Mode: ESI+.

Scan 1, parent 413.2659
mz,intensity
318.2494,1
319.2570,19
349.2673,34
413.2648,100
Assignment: Not annotated. It comes off at 612 s.

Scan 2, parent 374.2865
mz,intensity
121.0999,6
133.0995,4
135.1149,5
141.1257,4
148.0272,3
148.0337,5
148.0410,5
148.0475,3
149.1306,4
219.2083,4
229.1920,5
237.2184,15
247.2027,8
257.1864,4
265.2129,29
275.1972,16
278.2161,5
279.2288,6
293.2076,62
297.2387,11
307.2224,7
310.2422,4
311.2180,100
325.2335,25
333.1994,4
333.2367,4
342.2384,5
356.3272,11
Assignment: Ion C20H40NO5+, likely [M+NH4]+ of C20H36O5; structure open. Confidence 0.94. It comes off at 619 s.
Annotated peaks: 121.0999 C9H13+; 135.1149 C10H15+; 141.1257 C9H17O+; 229.1920 C17H25+; 237.2184 C16H29O+; 247.2027 C17H27O+; 257.1864 C18H25O+; 265.2129 C17H29O2+; 275.1972 C18H27O2+; 279.2288 C18H31O2+; 293.2076 C18H29O3+; 297.2387 C18H33O3+; 307.2224 C19H31O3+; 311.2180 C18H31O4+; 325.2335 C19H33O4+

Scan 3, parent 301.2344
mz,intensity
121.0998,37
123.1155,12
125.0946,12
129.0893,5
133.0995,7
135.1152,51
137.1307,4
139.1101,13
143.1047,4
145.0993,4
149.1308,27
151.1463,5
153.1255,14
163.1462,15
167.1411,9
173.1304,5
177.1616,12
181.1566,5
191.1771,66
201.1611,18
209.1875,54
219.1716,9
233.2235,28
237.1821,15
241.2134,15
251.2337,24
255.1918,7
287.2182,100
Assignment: Ion C17H33O4+, likely [M+H]+ of C17H32O4; structure open. Confidence 0.99. It comes off at 634 s.
Annotated peaks: 121.0998 C9H13+; 123.1155 C9H15+; 125.0946 C8H13O+; 129.0893 C7H13O2+; 133.0995 C10H13+; 135.1152 C10H15+; 139.1101 C9H15O+; 143.1047 C8H15O2+; 145.0993 C11H13+; 149.1308 C11H17+; 151.1463 C11H19+; 153.1255 C10H17O+; 163.1462 C12H19+; 167.1411 C11H19O+; 181.1566 C12H21O+; 191.1771 C14H23+; 201.1611 C15H21+; 209.1875 C14H25O+; 219.1716 C15H23O+; 237.1821 C15H25O2+; 241.2134 C15H29O2+; 255.1918 C15H27O3+; 287.2182 C16H31O4+

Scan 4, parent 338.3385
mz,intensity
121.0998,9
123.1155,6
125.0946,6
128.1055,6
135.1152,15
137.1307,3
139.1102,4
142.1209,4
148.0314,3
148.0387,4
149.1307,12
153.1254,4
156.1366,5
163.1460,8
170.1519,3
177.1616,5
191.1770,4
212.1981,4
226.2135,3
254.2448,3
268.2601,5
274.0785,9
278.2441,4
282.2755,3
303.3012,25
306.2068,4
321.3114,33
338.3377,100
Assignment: [M+H]+ of C22H43NO. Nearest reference: FA 22:1 amide; the fit is partial. It comes off at 636 s.
Annotated peaks: 121.0998 C9H13+; 123.1155 C9H15+; 128.1055 C7H14NO+; 135.1152 C10H15+; 137.1307 C10H17+; 139.1102 C9H15O+; 142.1209 C8H16NO+; 149.1307 C11H17+; 153.1254 C10H17O+; 156.1366 C9H18NO+; 163.1460 C12H19+; 170.1519 C10H20NO+; 177.1616 C13H21+; 212.1981 C13H26NO+; 226.2135 C14H28NO+; 254.2448 C16H32NO+; 268.2601 C17H34NO+; 282.2755 C18H36NO+; 303.3012 C22H39+; 321.3114 C22H41O+; 338.3377 C22H44NO+ precursor

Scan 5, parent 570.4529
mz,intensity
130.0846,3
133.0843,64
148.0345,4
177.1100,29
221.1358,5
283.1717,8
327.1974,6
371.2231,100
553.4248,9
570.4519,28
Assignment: Ion C29H64NO9+, likely [M+NH4]+ of C29H60O9; structure open. Confidence 0.93. It comes off at 641 s.
Ranked candidates for C29H60O9 [M+NH4]+: CCCCCCCCCCCC(C)OCCOCCOCCOCCOCCOCCOCCOCCO 0.23; CCCCCCCCCCCCCOCCOCCOCCOCCOCCOCCOCCOCCO 0.06; CCCCCCC(CCCCCC)OCCOCCOCCOCCOCCOCCOCCOCCO (in silico) 0.03; something else 0.68
Annotated peaks: 133.0843 C6H13O3+; 177.1100 C8H17O4+; 221.1358 C10H21O5+; 283.1717 C12H27O7+; 327.1974 C14H31O8+; 371.2231 C16H35O9+; 553.4248 C29H61O9+; 570.4519 C29H64NO9+ precursor

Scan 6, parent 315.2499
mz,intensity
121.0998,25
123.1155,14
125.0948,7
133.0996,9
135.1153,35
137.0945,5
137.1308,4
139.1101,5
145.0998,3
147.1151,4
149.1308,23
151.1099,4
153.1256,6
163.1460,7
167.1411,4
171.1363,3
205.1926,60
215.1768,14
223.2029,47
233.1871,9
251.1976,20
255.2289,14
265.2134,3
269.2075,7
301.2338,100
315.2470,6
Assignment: Ion C18H35O4+, likely [M+H]+ of C18H34O4; structure open. Confidence 0.93. It comes off at 648 s.
Annotated peaks: 121.0998 C9H13+; 123.1155 C9H15+; 125.0948 C8H13O+; 133.0996 C10H13+; 135.1153 C10H15+; 137.0945 C9H13O+; 139.1101 C9H15O+; 149.1308 C11H17+; 151.1099 C10H15O+; 153.1256 C10H17O+; 163.1460 C12H19+; 167.1411 C11H19O+; 205.1926 C15H25+; 215.1768 C16H23+; 223.2029 C15H27O+; 233.1871 C16H25O+; 251.1976 C16H27O2+; 255.2289 C16H31O2+; 269.2075 C16H29O3+; 301.2338 C17H33O4+; 315.2470 C18H35O4+ precursor

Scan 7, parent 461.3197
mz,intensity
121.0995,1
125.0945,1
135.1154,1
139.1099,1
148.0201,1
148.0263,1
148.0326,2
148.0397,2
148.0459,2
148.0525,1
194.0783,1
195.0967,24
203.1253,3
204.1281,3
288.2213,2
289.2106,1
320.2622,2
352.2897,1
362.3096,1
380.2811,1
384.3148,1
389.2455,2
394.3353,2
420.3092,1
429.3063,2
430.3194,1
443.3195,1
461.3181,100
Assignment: No annotation. It comes off at 668 s.

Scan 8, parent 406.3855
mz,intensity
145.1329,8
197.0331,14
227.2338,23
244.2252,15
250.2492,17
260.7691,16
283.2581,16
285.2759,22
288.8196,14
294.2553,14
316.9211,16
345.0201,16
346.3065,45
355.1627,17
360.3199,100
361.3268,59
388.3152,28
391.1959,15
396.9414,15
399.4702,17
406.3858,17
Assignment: No annotation. It comes off at 685 s.

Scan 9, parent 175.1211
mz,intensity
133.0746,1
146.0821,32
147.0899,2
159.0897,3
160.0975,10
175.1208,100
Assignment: Ion C11H15N2+, likely [M+H]+ of C11H14N2; structure open. Confidence 0.91. It comes off at 692 s.
Ranked candidates: 6-methyl-2-propyl-1H-benzimidazole, CCCc1nc2ccc(C)cc2[nH]1 as [M+H]+ 0.19; 1-ethyl-2,3-dimethylbenzimidazol-3-ium, CCn1c(C)[n+](C)c2ccccc21 as [M]+ 0.03; something else 0.78
Annotated peaks: 146.0821 C9H10N2+•; 147.0899 C9H11N2+; 159.0897 C10H11N2+; 160.0975 C10H12N2+•; 175.1208 C11H15N2+ precursor

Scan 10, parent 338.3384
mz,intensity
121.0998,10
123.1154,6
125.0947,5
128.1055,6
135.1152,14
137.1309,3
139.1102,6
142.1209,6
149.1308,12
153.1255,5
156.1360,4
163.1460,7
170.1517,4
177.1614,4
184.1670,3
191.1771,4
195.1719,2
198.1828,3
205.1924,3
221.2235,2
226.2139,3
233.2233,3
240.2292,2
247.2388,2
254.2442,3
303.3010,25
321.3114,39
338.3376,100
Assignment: C22H43NO, seen as [M+H]+: FA 22:1 amide. It comes off at 706 s.
Annotated peaks: 121.0998 C9H13+; 123.1154 C9H15+; 128.1055 C7H14NO+; 135.1152 C10H15+; 137.1309 C10H17+; 139.1102 C9H15O+; 142.1209 C8H16NO+; 149.1308 C11H17+; 153.1255 C10H17O+; 156.1360 C9H18NO+; 163.1460 C12H19+; 170.1517 C10H20NO+; 177.1614 C13H21+; 184.1670 C11H22NO+; 195.1719 C13H23O+; 198.1828 C12H24NO+; 226.2139 C14H28NO+; 240.2292 C15H30NO+; 254.2442 C16H32NO+; 303.3010 C22H39+; 321.3114 C22H41O+; 338.3376 C22H44NO+ precursor

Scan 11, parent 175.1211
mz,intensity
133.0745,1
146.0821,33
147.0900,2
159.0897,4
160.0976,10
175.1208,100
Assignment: Ion C11H15N2+, likely [M+H]+ of C11H14N2; structure open. Confidence 0.91. It comes off at 713 s.
Ranked candidates: 6-methyl-2-propyl-1H-benzimidazole, CCCc1nc2ccc(C)cc2[nH]1 as [M+H]+ 0.19; 1-ethyl-2,3-dimethylbenzimidazol-3-ium, CCn1c(C)[n+](C)c2ccccc21 as [M]+ 0.03; something else 0.78
Annotated peaks: 146.0821 C9H10N2+•; 147.0900 C9H11N2+; 159.0897 C10H11N2+; 160.0976 C10H12N2+•; 175.1208 C11H15N2+ precursor

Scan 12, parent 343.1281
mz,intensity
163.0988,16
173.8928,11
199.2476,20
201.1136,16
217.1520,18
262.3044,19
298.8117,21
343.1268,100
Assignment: No annotation. It comes off at 721 s.

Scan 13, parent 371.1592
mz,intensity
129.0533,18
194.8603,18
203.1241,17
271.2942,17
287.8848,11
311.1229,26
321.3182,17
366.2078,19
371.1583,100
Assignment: Unknown. It comes off at 734 s.

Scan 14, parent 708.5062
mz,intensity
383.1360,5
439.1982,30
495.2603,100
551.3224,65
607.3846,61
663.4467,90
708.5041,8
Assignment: Unknown. It comes off at 792 s.

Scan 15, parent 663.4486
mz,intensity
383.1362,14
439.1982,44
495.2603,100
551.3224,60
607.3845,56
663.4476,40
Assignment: C42H63O4P, seen as [M+H]+. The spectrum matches Tris(2,4-di-tert-butylphenyl)phosphate, c1(OP(=O)(Oc2ccc(C(C)(C)C)cc2C(C)(C)C)Oc2ccc(C(C)(C)C)cc2C(C)(C)C)ccc(C(C)(C)C)cc1C(C)(C)C (MSI level 2). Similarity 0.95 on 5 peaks. Co-elutes with scan 14, which gives this ion as a fragment: possibly formed in the source. It comes off at 792 s.
Annotated peaks: 383.1362 C22H24O4P+; 439.1982 C26H32O4P+; 495.2603 C30H40O4P+; 551.3224 C34H48O4P+; 663.4476 C42H64O4P+ precursor

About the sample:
Listed for the study as a whole: Synechococcus, environmental samples
MS platform: Orbitrap Fusion
Preparation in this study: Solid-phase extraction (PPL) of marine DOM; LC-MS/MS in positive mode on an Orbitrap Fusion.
Sample metadata: method: positive mode MS2, Orbitrap Fusion; material: algal extract diluted in marine DOM
Project: DOM Interlab-LCMS 2021 - lab20
Repository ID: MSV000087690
